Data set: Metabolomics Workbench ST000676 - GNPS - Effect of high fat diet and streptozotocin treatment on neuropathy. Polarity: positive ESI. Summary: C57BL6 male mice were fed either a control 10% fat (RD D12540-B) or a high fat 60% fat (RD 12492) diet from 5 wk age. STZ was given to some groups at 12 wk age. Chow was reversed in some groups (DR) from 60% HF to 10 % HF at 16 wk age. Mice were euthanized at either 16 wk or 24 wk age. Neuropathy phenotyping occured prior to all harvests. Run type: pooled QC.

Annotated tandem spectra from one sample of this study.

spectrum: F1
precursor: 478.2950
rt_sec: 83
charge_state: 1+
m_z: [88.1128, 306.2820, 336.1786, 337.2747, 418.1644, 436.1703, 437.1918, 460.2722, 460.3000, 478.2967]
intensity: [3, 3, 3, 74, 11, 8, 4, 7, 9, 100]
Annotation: LPE 18:2, C23H44NO7P, [M+H]+; lysophosphatidylethanolamine by its class-specific fragments.
Annotated peaks: 88.1128 = C5H14N+ | 337.2747 = C21H37O3+ | 478.2967 = C23H45NO7P+ (precursor)

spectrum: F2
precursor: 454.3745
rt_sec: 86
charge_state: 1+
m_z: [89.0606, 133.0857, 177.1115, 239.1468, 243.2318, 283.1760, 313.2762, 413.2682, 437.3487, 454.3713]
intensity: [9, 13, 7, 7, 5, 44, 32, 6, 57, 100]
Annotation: Ion C23H52NO7+, likely [M+NH4]+ of C23H48O7; structure open. Likely class: Organooxygen compounds.
Possible structures for C23H48O7 [M+NH4]+ (probability): CCCCCCCCCCCOCCOCCOCCOCCOCCOCCO (39%) | CCCCCCCCCC(C)OCCOCCOCCOCCOCCOCCO (in silico) (3%) | other (58%)
Annotated peaks: 89.0606 = C4H9O2+ | 133.0857 = C6H13O3+ | 177.1115 = C8H17O4+ | 243.2318 = C15H31O2+ | 283.1760 = C12H27O7+ | 437.3487 = C23H49O7+ (NH3 lost) | 454.3713 = C23H52NO7+ (precursor)

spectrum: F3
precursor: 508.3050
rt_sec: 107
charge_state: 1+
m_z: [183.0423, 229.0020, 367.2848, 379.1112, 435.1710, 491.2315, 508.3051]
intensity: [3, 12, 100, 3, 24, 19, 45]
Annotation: Composition C24H47NO8P+; not identified further. Likely class: Glycerophospholipids.
Annotated peaks: 367.2848 = C22H39O4+ | 508.3051 = C24H47NO8P+ (precursor)

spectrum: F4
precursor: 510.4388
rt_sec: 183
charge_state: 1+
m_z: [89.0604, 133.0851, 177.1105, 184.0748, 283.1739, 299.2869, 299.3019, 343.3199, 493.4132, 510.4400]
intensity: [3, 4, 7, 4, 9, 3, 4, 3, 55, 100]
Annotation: Ion C27H60NO7+, likely [M+NH4]+ of C27H56O7; structure open. Likely class: Organooxygen compounds.
Possible structures for C27H56O7 [M+NH4]+ (probability): CCCCCCCCCCCCCCCOCCOCCOCCOCCOCCOCCO (51%) | other (49%)
Annotated peaks: 283.1739 = C12H27O7+ | 493.4132 = C27H57O7+ (NH3 lost) | 510.4400 = C27H60NO7+ (precursor)

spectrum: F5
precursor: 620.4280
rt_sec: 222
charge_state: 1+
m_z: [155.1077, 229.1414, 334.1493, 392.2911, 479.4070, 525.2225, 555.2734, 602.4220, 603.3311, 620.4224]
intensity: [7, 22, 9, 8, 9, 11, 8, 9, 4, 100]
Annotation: phosphatidylethanolamine; PE 27:1; C32H62NO8P; [M+H]+.
Annotated peaks: 155.1077 = C9H15O2+ | 392.2911 = C20H43NO4P+ | 479.4070 = C30H55O4+ | 602.4220 = C32H61NO7P+ (H2O lost) | 620.4224 = C32H63NO8P+ (precursor)

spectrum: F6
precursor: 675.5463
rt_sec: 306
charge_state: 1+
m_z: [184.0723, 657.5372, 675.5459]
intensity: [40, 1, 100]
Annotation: Ion C37H76N2O6P+, likely [M+H]+ of C37H75N2O6P; structure open.
Annotated peaks: 184.0723 = C5H15NO4P+ | 675.5459 = C37H76N2O6P+ (precursor)

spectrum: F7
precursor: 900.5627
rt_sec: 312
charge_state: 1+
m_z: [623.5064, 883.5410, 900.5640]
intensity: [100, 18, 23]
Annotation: Composition C47H83NO13P+; not identified further.

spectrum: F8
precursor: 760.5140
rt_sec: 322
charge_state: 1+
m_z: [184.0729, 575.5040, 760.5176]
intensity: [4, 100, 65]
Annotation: Composition C40H75NO10P+; not identified further. Likely class: Glycerophospholipids.
Annotated peaks: 184.0729 = C5H15NO4P+ | 575.5040 = C37H67O4+ | 760.5176 = C40H75NO10P+ (precursor)

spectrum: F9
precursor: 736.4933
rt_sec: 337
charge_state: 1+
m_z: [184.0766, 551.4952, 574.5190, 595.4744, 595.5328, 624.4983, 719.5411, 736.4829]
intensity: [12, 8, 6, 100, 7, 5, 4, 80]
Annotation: Composition C41H71NO8P+; not identified further.
Annotated peaks: 184.0766 = C12H10NO+ | 574.5190 = C37H68NO3+ | 595.4744 = C39H63O4+ | 624.4983 = C40H66NO4+ | 736.4829 = C41H71NO8P+ (precursor)

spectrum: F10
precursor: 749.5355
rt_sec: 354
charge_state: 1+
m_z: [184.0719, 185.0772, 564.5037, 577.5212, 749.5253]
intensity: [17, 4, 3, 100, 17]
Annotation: Ion C40H78O10P+, likely [M+H]+ of C40H77O10P; structure open. Likely class: Glycerophospholipids.
Annotated peaks: 184.0719 = C9H12O4+• | 577.5212 = C37H69O4+ | 749.5253 = C40H78O10P+ (precursor)

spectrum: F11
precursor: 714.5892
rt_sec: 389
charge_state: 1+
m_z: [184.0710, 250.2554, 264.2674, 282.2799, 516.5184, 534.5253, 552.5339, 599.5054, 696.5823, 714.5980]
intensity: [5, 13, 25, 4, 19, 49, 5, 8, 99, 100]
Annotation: Formula C41H79NO8 ([M+H]+), rings plus double bonds: 3. No structure assigned.
Annotated peaks: 264.2674 = C18H34N+ | 282.2799 = C18H36NO+ | 534.5253 = C35H68NO2+ | 552.5339 = C35H70NO3+ | 599.5054 = C39H67O4+ | 696.5823 = C41H78NO7+ (H2O lost)

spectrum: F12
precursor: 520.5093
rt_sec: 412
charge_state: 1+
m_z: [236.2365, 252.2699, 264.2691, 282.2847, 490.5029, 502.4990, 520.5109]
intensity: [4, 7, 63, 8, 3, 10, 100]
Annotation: Composition C34H66NO2+; not identified further. Likely class: Sphingolipids.
Annotated peaks: 236.2365 = C16H30N+ | 252.2699 = C17H34N+ | 264.2691 = C18H34N+ | 502.4990 = C34H64NO+ (H2O lost) | 520.5109 = C34H66NO2+ (precursor)
